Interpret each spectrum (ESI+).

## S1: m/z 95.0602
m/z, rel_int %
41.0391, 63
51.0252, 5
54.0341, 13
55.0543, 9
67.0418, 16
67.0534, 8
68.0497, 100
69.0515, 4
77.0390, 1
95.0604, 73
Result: Likely formula C5H6N2 ([M+H]+, ion C5H7N2+). RT 38.6 min.
Annotated peaks: 41.0391 C3H5+ loss of C2H2N2 | 54.0341 C3H4N+ loss of C2H3N | 55.0543 C4H7+ loss of CN2 | 68.0497 C4H6N+ loss of HCN | 95.0604 precursor

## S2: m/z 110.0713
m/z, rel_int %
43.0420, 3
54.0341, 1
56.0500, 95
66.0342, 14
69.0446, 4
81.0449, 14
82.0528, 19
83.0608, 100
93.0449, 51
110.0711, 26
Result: The ion is C5H8N3+. RT 38.8 min.
Annotated peaks: 56.0500 C3H6N+ loss of C2H2N2 | 66.0342 C4H4N+ loss of CH4N2 | 69.0446 C3H5N2+ loss of C2H3N | 81.0449 C4H5N2+ loss of CH3N | 83.0608 C4H7N2+ loss of HCN | 93.0449 C5H5N2+ loss of NH3 | 110.0711 precursor

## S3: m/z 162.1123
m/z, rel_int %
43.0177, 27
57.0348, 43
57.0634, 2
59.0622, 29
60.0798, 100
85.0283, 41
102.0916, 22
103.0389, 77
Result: The ion is C7H16NO3+. Likely class: Organonitrogen compounds. RT 38.8 min.
Annotated peaks: 43.0177 C2H3O+ | 60.0798 C3H10N+ | 85.0283 C4H5O2+ loss of C3H11NO | 102.0916 C5H12NO+ loss of C2H4O2 | 103.0389 C4H7O3+ loss of C3H9N

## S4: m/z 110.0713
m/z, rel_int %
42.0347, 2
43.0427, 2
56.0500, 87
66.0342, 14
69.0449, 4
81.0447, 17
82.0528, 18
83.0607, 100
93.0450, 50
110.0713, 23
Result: The ion is C5H8N3+. RT 38.8 min.
Annotated peaks: 56.0500 C3H6N+ loss of C2H2N2 | 66.0342 C4H4N+ loss of CH4N2 | 81.0447 C4H5N2+ loss of CH3N | 83.0607 C4H7N2+ loss of HCN | 93.0450 C5H5N2+ loss of NH3 | 110.0713 precursor

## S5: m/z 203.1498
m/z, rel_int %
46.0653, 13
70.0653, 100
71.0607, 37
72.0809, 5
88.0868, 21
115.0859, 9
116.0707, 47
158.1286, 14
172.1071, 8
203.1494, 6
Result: Likely formula C8H18N4O2 ([M+H]+, ion C8H19N4O2+). Likely class: Carboxylic acids and derivatives. RT 38.9 min.
Annotated peaks: 46.0653 C2H8N+ | 70.0653 C4H8N+ | 71.0607 C3H7N2+ | 72.0809 C4H10N+ | 88.0868 C3H10N3+ | 115.0859 C5H11N2O+ loss of C3H8N2O | 116.0707 C5H10NO2+ loss of C3H9N3 | 158.1286 C7H16N3O+ loss of CH3NO | 172.1071 C7H14N3O2+ loss of CH5N | 203.1494 precursor

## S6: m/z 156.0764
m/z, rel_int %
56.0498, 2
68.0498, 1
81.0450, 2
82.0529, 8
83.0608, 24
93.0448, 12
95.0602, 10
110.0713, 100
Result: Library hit: histidine; C6H9N3O2; [M+H]+; O=C(O)C(N)Cc1c[nH]cn1. Belongs to Organic acids and derivatives / Carboxylic acids and derivatives. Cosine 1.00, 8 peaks. RT 38.9 min.
Annotated peaks: 56.0498 C3H6N+ | 68.0498 C4H6N+ loss of C2H4N2O2 | 81.0450 C4H5N2+ (piece *Cc1c[nH]cn1) | 83.0608 C4H7N2+ (piece *Cc1c[nH]cn1) | 93.0448 C5H5N2+ loss of CH5NO2 | 95.0602 C5H7N2+ loss of CH3NO2 | 110.0713 C5H8N3+ histidine immonium

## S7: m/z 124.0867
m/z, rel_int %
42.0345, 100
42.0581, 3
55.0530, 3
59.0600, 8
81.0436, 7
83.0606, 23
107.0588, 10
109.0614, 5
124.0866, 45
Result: The ion is C6H10N3+. RT 38.9 min.
Annotated peaks: 42.0345 C2H4N+ loss of C4H6N2 | 59.0600 C2H7N2+ loss of C4H3N | 81.0436 C4H5N2+ loss of C2H5N | 83.0606 C4H7N2+ loss of C2H3N | 124.0866 precursor

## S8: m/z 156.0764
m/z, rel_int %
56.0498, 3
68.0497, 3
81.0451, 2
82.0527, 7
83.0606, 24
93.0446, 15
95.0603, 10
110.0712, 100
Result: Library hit: histidine; C6H9N3O2; [M+H]+; NC(Cc1c[nH]cn1)C(=O)O. Belongs to Organic acids and derivatives / Carboxylic acids and derivatives. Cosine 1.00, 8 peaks. RT 38.9 min.
Annotated peaks: 56.0498 C3H6N+ | 68.0497 C4H6N+ loss of C2H4N2O2 | 81.0451 C4H5N2+ (piece *Cc1c[nH]cn1) | 83.0606 C4H7N2+ (piece *Cc1c[nH]cn1) | 93.0446 C5H5N2+ loss of CH5NO2 | 95.0603 C5H7N2+ loss of CH3NO2 | 110.0712 C5H8N3+ histidine immonium

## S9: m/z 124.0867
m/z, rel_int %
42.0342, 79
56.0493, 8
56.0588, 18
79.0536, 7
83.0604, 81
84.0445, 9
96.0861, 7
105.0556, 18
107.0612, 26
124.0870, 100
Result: The ion is C6H10N3+. RT 39.0 min.
Annotated peaks: 42.0342 C2H4N+ loss of C4H6N2 | 56.0493 C3H6N+ loss of C3H4N2 | 83.0604 C4H7N2+ loss of C2H3N | 107.0612 C6H7N2+ loss of NH3 | 124.0870 precursor

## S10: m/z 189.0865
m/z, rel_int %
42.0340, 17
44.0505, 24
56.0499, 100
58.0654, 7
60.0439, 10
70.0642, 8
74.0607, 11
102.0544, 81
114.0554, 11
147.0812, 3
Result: Likely formula C7H12N2O4 ([M+H]+, ion C7H13N2O4+). Likely class: Carboxylic acids and derivatives. RT 39.0 min.
Annotated peaks: 42.0340 C2H4N+ | 44.0505 C2H6N+ | 56.0499 C3H6N+ | 58.0654 C3H8N+ | 60.0439 C2H6NO+ | 70.0642 C4H8N+ | 74.0607 C3H8NO+ | 102.0544 C4H8NO2+ loss of C3H5NO2 | 114.0554 C5H8NO2+ loss of C2H5NO2
Possible structures for C7H12N2O4 [M+H]+ (probability): 2-[3-(carboxymethyl)imidazolidin-1-yl]acetic acid, O=C(O)CN1CCN(CC(=O)O)C1, p=0.14 | none of these, p=0.86

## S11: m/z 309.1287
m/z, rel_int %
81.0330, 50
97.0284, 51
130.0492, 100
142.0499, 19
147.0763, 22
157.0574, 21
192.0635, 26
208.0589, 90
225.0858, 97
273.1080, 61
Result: Likely formula C11H20N2O8 ([M+H]+, ion C11H21N2O8+). Likely class: Carboxylic acids and derivatives. RT 39.0 min.
Annotated peaks: 81.0330 C5H5O+ | 97.0284 C5H5O2+ | 130.0492 C5H8NO3+ | 142.0499 C6H8NO3+ | 147.0763 C5H11N2O3+ | 208.0589 C10H10NO4+ | 225.0858 C10H13N2O4+ loss of CH8O4 | 273.1080 C11H17N2O6+ loss of 2 H2O
Possible structures for C11H20N2O8 [M+H]+ (probability): NC(=O)CCC(NCC(=O)C(O)C(O)C(O)CO)C(=O)O, p=0.45 | NC(=O)CCC(NC(C=O)C(O)C(O)C(O)CO)C(=O)O (in silico), p=0.03 | none of these, p=0.52

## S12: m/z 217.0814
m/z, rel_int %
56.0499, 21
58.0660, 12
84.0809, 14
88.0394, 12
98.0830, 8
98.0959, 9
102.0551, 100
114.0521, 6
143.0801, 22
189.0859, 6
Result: Likely formula C8H12N2O5 ([M+H]+, ion C8H13N2O5+). Likely class: Carboxylic acids and derivatives. RT 39.1 min.
Annotated peaks: 56.0499 C3H6N+ | 58.0660 C3H8N+ | 84.0809 C5H10N+ | 88.0394 C3H6NO2+ | 98.0959 C6H12N+ | 102.0551 C4H8NO2+ | 189.0859 C7H13N2O4+ loss of CO
Possible structures (probability): 2-[4-(carboxymethyl)-3-oxopiperazin-1-yl]acetic acid, O=C(O)CN1CCN(CC(=O)O)C(=O)C1 as [M+H]+, p=0.39 | Ethylenediaminetriacetic acid, O=C(O)CNCCN(CC(=O)O)CC(=O)O as [M+H-H2O]+, p=0.10 | none of these, p=0.51

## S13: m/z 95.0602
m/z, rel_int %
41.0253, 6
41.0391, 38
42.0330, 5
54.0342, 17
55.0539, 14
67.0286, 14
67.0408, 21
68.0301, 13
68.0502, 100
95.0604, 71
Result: Likely formula C5H6N2 ([M+H]+, ion C5H7N2+). RT 39.2 min.
Annotated peaks: 41.0391 C3H5+ loss of C2H2N2 | 42.0330 C2H4N+ loss of C3H3N | 54.0342 C3H4N+ loss of C2H3N | 55.0539 C4H7+ loss of CN2 | 67.0286 C3H3N2+ loss of C2H4 | 68.0502 C4H6N+ loss of HCN | 95.0604 precursor

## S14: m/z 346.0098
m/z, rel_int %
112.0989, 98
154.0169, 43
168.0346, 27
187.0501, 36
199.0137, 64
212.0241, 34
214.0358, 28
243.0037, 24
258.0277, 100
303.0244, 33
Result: Not annotated. RT 39.3 min.

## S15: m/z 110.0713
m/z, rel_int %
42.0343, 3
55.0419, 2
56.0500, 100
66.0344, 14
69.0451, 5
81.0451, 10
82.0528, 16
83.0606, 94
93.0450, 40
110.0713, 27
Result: Likely formula C5H7N3 ([M+H]+, ion C5H8N3+). RT 39.3 min.
Annotated peaks: 56.0500 C3H6N+ loss of C2H2N2 | 66.0344 C4H4N+ loss of CH4N2 | 69.0451 C3H5N2+ loss of C2H3N | 81.0451 C4H5N2+ loss of CH3N | 83.0606 C4H7N2+ loss of HCN | 93.0450 C5H5N2+ loss of NH3 | 110.0713 precursor
Possible structures for C5H7N3 [M+H]+ (probability): 2-(1H-imidazol-5-yl)ethenamine, NC=Cc1cnc[nH]1, p=0.07 | 3,4-diaminopyridine, N=c1cc[nH]cc1N, p=0.04 | none of these, p=0.89

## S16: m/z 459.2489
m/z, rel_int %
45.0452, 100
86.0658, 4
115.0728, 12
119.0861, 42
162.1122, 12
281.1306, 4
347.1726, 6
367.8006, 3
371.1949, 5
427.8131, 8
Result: No annotation. RT 39.4 min.

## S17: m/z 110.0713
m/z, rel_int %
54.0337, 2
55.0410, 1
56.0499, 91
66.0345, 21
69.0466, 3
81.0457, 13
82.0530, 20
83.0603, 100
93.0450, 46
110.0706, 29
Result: Likely formula C5H7N3 ([M+H]+, ion C5H8N3+). RT 39.4 min.
Annotated peaks: 56.0499 C3H6N+ loss of C2H2N2 | 66.0345 C4H4N+ loss of CH4N2 | 81.0457 C4H5N2+ loss of CH3N | 83.0603 C4H7N2+ loss of HCN | 93.0450 C5H5N2+ loss of NH3 | 110.0706 precursor
Possible structures for C5H7N3 [M+H]+ (probability): 2-(1H-imidazol-5-yl)ethenamine, NC=Cc1cnc[nH]1, p=0.07 | 3,4-diaminopyridine, N=c1cc[nH]cc1N, p=0.04 | none of these, p=0.89

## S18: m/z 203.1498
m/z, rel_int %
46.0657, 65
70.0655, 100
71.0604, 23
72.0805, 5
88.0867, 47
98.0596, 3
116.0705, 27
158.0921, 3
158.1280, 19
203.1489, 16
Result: Likely formula C8H18N4O2 ([M+H]+, ion C8H19N4O2+). Likely class: Carboxylic acids and derivatives. RT 39.4 min.
Annotated peaks: 46.0657 C2H8N+ | 70.0655 C4H8N+ | 71.0604 C3H7N2+ | 72.0805 C4H10N+ | 88.0867 C3H10N3+ | 116.0705 C5H10NO2+ loss of C3H9N3 | 158.1280 C7H16N3O+ loss of CH3NO | 203.1489 precursor

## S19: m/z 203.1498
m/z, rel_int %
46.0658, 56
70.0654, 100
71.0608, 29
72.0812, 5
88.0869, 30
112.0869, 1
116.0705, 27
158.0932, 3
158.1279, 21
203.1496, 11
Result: Likely formula C8H18N4O2 ([M+H]+, ion C8H19N4O2+). Likely class: Carboxylic acids and derivatives. RT 39.5 min.
Annotated peaks: 46.0658 C2H8N+ | 70.0654 C4H8N+ | 71.0608 C3H7N2+ | 72.0812 C4H10N+ | 88.0869 C3H10N3+ | 116.0705 C5H10NO2+ loss of C3H9N3 | 158.1279 C7H16N3O+ loss of CH3NO | 203.1496 precursor

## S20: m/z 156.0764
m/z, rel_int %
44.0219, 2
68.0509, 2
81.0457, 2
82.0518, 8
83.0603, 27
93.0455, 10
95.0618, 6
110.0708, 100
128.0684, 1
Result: C6H9N3O2, seen as [M+H]+. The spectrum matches histidine, NC(Cc1c[nH]cn1)C(=O)O (MSI level 2). A positional isomer or stereoisomer could give the same spectrum. Class: Organic acids and derivatives > Carboxylic acids and derivatives. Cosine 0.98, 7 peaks. RT 39.5 min.
Annotated peaks: 81.0457 C4H5N2+ (piece *Cc1c[nH]cn1) | 83.0603 C4H7N2+ (piece *Cc1c[nH]cn1) | 93.0455 C5H5N2+ loss of CH5NO2 | 110.0708 C5H8N3+ histidine immonium

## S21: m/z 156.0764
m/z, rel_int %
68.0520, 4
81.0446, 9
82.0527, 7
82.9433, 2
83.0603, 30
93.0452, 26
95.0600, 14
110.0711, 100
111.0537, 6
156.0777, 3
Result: [M+H]+ of histidine (C6H9N3O2); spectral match. c1(CC(N)C(=O)O)c[nH]cn1 Stereochemistry is not determined. Class: Carboxylic acids and derivatives. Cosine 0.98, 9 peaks. RT 39.5 min.
Annotated peaks: 81.0446 C4H5N2+ (piece *Cc1c[nH]cn1) | 83.0603 C4H7N2+ (piece *Cc1c[nH]cn1) | 93.0452 C5H5N2+ loss of CH5NO2 | 95.0600 C5H7N2+ loss of CH3NO2 | 110.0711 C5H8N3+ histidine immonium | 156.0777 precursor

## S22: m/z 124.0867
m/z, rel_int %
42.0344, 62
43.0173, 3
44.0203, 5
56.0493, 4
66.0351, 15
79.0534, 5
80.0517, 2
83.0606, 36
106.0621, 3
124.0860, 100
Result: The ion is C6H10N3+. RT 39.5 min.
Annotated peaks: 42.0344 C2H4N+ loss of C4H6N2 | 56.0493 C3H6N+ loss of C3H4N2 | 83.0606 C4H7N2+ loss of C2H3N | 124.0860 precursor

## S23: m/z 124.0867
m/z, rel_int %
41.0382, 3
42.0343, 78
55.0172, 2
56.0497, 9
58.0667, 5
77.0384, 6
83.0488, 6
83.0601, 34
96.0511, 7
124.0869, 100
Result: The ion is C6H10N3+. RT 39.5 min.
Annotated peaks: 41.0382 C3H5+ loss of C3H5N3 | 42.0343 C2H4N+ loss of C4H6N2 | 56.0497 C3H6N+ loss of C3H4N2 | 83.0601 C4H7N2+ loss of C2H3N | 124.0869 precursor

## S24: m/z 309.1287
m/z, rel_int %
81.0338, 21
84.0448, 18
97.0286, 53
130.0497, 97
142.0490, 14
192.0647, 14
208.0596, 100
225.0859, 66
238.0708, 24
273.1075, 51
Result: Likely formula C11H20N2O8 ([M+H]+, ion C11H21N2O8+). Likely class: Carboxylic acids and derivatives. RT 39.6 min.
Annotated peaks: 81.0338 C5H5O+ | 84.0448 C4H6NO+ | 97.0286 C5H5O2+ | 130.0497 C5H8NO3+ | 142.0490 C6H8NO3+ | 192.0647 C10H10NO3+ | 208.0596 C10H10NO4+ | 225.0859 C10H13N2O4+ loss of CH8O4 | 238.0708 C11H12NO5+ loss of H9NO3 | 273.1075 C11H17N2O6+ loss of 2 H2O
Possible structures for C11H20N2O8 [M+H]+ (probability): NC(=O)CCC(NCC(=O)C(O)C(O)C(O)CO)C(=O)O, p=0.45 | NC(=O)CCC(NC(C=O)C(O)C(O)C(O)CO)C(=O)O (in silico), p=0.03 | none of these, p=0.52

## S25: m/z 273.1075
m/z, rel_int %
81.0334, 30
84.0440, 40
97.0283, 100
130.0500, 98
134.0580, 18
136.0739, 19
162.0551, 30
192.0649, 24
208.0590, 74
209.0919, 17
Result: Likely formula C11H16N2O6 ([M+H]+, ion C11H17N2O6+). Likely class: Carboxylic acids and derivatives. RT 39.8 min.
Annotated peaks: 81.0334 C5H5O+ | 84.0440 C4H6NO+ | 97.0283 C5H5O2+ | 130.0500 C5H8NO3+ | 162.0551 C9H8NO2+ | 192.0649 C10H10NO3+ loss of CH7NO3 | 208.0590 C10H10NO4+ loss of CH7NO2 | 209.0919 C10H13N2O3+ loss of CH2O2 + H2O

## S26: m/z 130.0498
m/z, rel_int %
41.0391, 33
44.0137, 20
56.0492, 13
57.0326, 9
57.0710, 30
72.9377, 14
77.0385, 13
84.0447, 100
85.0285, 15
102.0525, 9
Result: The ion is C5H8NO3+. RT 39.9 min.
Annotated peaks: 41.0391 C3H5+ loss of C2H3NO3 | 44.0137 CH2NO+ loss of C4H6O2 | 56.0492 C3H6N+ loss of C2H2O3 | 57.0326 C3H5O+ loss of C2H3NO2 | 84.0447 C4H6NO+ loss of CH2O2 | 85.0285 C4H5O2+ loss of CH3NO

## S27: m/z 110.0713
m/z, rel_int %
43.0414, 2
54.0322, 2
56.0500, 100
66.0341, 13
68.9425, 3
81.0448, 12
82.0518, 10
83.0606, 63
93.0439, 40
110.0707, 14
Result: Likely formula C5H7N3 ([M+H]+, ion C5H8N3+). RT 39.9 min.
Annotated peaks: 56.0500 C3H6N+ loss of C2H2N2 | 66.0341 C4H4N+ loss of CH4N2 | 81.0448 C4H5N2+ loss of CH3N | 83.0606 C4H7N2+ loss of HCN | 93.0439 C5H5N2+ loss of NH3 | 110.0707 precursor
Possible structures for C5H7N3 [M+H]+ (probability): 2-(1H-imidazol-5-yl)ethenamine, NC=Cc1cnc[nH]1, p=0.07 | 3,4-diaminopyridine, N=c1cc[nH]cc1N, p=0.04 | none of these, p=0.89

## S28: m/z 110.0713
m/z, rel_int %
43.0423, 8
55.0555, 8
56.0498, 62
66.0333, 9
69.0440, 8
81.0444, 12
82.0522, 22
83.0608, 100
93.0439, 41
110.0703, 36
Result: Likely formula C5H7N3 ([M+H]+, ion C5H8N3+). RT 39.9 min.
Annotated peaks: 56.0498 C3H6N+ loss of C2H2N2 | 66.0333 C4H4N+ loss of CH4N2 | 69.0440 C3H5N2+ loss of C2H3N | 81.0444 C4H5N2+ loss of CH3N | 83.0608 C4H7N2+ loss of HCN | 93.0439 C5H5N2+ loss of NH3 | 110.0703 precursor
Possible structures for C5H7N3 [M+H]+ (probability): 2-(1H-imidazol-5-yl)ethenamine, NC=Cc1cnc[nH]1, p=0.06 | 3,4-diaminopyridine, N=c1cc[nH]cc1N, p=0.04 | none of these, p=0.90

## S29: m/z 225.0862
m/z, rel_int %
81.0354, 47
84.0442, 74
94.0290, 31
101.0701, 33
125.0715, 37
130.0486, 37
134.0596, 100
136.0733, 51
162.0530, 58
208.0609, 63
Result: Likely formula C10H12N2O4 ([M+H]+, ion C10H13N2O4+). Likely class: Carboxylic acids and derivatives. RT 40.0 min.
Annotated peaks: 84.0442 C4H6NO+ | 94.0290 C5H4NO+ | 101.0701 C4H9N2O+ | 125.0715 C6H9N2O+ | 134.0596 C8H8NO+ loss of C2H5NO3 | 208.0609 C10H10NO4+ loss of NH3
Possible structures for C10H12N2O4 [M+H]+ (probability): NC(=O)CCC(N=Cc1ccco1)C(=O)O (in silico), p=0.19 | none of these, p=0.81

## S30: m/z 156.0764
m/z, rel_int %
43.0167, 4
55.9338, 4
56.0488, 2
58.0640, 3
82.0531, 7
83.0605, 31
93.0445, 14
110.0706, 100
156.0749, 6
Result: C6H9N3O2, seen as [M+H]+; assigned to histidine, NC(Cc1c[nH]cn1)C(=O)O. Likely class: Carboxylic acids and derivatives. RT 40.0 min.
Annotated peaks: 83.0605 C4H7N2+ (piece *Cc1c[nH]cn1) | 93.0445 C5H5N2+ loss of CH5NO2 | 110.0706 C5H8N3+ histidine immonium | 156.0749 precursor
Possible structures for C6H9N3O2 [M+H]+ (probability): histidine, NC(Cc1c[nH]cn1)C(=O)O, p=0.92 | none of these, p=0.08

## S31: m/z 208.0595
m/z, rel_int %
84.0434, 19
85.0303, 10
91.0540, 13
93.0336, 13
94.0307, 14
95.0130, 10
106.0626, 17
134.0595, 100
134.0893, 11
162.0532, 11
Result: The ion is C10H10NO4+. RT 40.0 min.
Annotated peaks: 84.0434 C4H6NO+ | 91.0540 C7H7+ | 93.0336 C6H5O+ | 95.0130 C5H3O2+ | 134.0595 C8H8NO+ loss of C2H2O3

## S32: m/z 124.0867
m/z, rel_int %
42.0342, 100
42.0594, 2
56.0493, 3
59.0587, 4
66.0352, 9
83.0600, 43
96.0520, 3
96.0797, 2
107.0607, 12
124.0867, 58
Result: The ion is C6H10N3+. RT 40.1 min.
Annotated peaks: 42.0342 C2H4N+ loss of C4H6N2 | 83.0600 C4H7N2+ loss of C2H3N | 107.0607 C6H7N2+ loss of NH3 | 124.0867 precursor

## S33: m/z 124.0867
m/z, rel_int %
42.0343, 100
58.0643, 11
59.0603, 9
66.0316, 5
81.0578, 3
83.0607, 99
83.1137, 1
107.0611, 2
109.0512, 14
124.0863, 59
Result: The ion is C6H10N3+. RT 40.1 min.
Annotated peaks: 42.0343 C2H4N+ loss of C4H6N2 | 58.0643 C3H8N+ loss of C3H2N2 | 59.0603 C2H7N2+ loss of C4H3N | 83.0607 C4H7N2+ loss of C2H3N | 124.0863 precursor

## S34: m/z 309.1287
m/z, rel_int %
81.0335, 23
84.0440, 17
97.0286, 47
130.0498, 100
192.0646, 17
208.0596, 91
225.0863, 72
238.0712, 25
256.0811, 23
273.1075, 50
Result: Likely formula C11H20N2O8 ([M+H]+, ion C11H21N2O8+). Likely class: Carboxylic acids and derivatives. RT 40.1 min.
Annotated peaks: 81.0335 C5H5O+ | 84.0440 C4H6NO+ | 97.0286 C5H5O2+ | 130.0498 C5H8NO3+ | 192.0646 C10H10NO3+ | 208.0596 C10H10NO4+ | 225.0863 C10H13N2O4+ loss of CH8O4 | 238.0712 C11H12NO5+ loss of H9NO3 | 256.0811 C11H14NO6+ loss of 2 H2O + NH3 | 273.1075 C11H17N2O6+ loss of 2 H2O
Possible structures for C11H20N2O8 [M+H]+ (probability): NC(=O)CCC(NCC(=O)C(O)C(O)C(O)CO)C(=O)O, p=0.45 | NC(=O)CCC(NC(C=O)C(O)C(O)C(O)CO)C(=O)O (in silico), p=0.03 | none of these, p=0.52

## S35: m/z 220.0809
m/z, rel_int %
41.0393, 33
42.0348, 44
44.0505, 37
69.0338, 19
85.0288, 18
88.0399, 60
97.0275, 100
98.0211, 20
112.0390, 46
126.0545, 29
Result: The ion is C8H14NO6+. RT 40.2 min.
Annotated peaks: 41.0393 C3H5+ | 42.0348 C2H4N+ | 69.0338 C4H5O+ | 85.0288 C4H5O2+ | 88.0399 C3H6NO2+ | 97.0275 C5H5O2+ | 112.0390 C5H6NO2+ | 126.0545 C6H8NO2+ loss of C2H6O4

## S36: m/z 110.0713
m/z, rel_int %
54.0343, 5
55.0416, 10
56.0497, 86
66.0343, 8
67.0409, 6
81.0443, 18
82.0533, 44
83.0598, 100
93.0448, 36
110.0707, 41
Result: Likely formula C5H7N3 ([M+H]+, ion C5H8N3+). RT 40.4 min.
Annotated peaks: 54.0343 C3H4N+ loss of C2H4N2 | 56.0497 C3H6N+ loss of C2H2N2 | 66.0343 C4H4N+ loss of CH4N2 | 81.0443 C4H5N2+ loss of CH3N | 83.0598 C4H7N2+ loss of HCN | 93.0448 C5H5N2+ loss of NH3 | 110.0707 precursor
Possible structures for C5H7N3 [M+H]+ (probability): 2-(1H-imidazol-5-yl)ethenamine, NC=Cc1cnc[nH]1, p=0.07 | 3,4-diaminopyridine, N=c1cc[nH]cc1N, p=0.04 | none of these, p=0.89

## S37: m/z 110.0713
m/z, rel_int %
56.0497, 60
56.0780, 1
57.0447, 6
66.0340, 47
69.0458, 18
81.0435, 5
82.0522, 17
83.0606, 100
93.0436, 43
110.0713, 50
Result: Likely formula C5H7N3 ([M+H]+, ion C5H8N3+). RT 40.5 min.
Annotated peaks: 56.0497 C3H6N+ loss of C2H2N2 | 57.0447 C2H5N2+ loss of C3H3N | 66.0340 C4H4N+ loss of CH4N2 | 83.0606 C4H7N2+ loss of HCN | 93.0436 C5H5N2+ loss of NH3 | 110.0713 precursor
Possible structures for C5H7N3 [M+H]+ (probability): 2-(1H-imidazol-5-yl)ethenamine, NC=Cc1cnc[nH]1, p=0.06 | 3,4-diaminopyridine, N=c1cc[nH]cc1N, p=0.04 | none of these, p=0.90

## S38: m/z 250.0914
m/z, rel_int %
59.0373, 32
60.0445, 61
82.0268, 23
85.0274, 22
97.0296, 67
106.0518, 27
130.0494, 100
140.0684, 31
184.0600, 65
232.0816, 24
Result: The ion is C9H16NO7+. RT 40.5 min.
Annotated peaks: 60.0445 C2H6NO+ | 85.0274 C4H5O2+ | 130.0494 C5H8NO3+ | 184.0600 C8H10NO4+ loss of CH6O3 | 232.0816 C9H14NO6+ loss of H2O
Possible structures for C9H17NO8 [M+H-H2O]+ (probability): NC(CO)C(=O)OC1C(O)OC(CO)C(O)C1O (in silico), p=0.05 | NC(CO)C(=O)OC(C=O)C(O)C(O)C(O)CO, p=0.05 | none of these, p=0.90

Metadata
Organism: Homo sapiens
Mass spectrometer: 6545 Q-TOF LC/MS
Run details: dose: 12 uL injection
Dataset: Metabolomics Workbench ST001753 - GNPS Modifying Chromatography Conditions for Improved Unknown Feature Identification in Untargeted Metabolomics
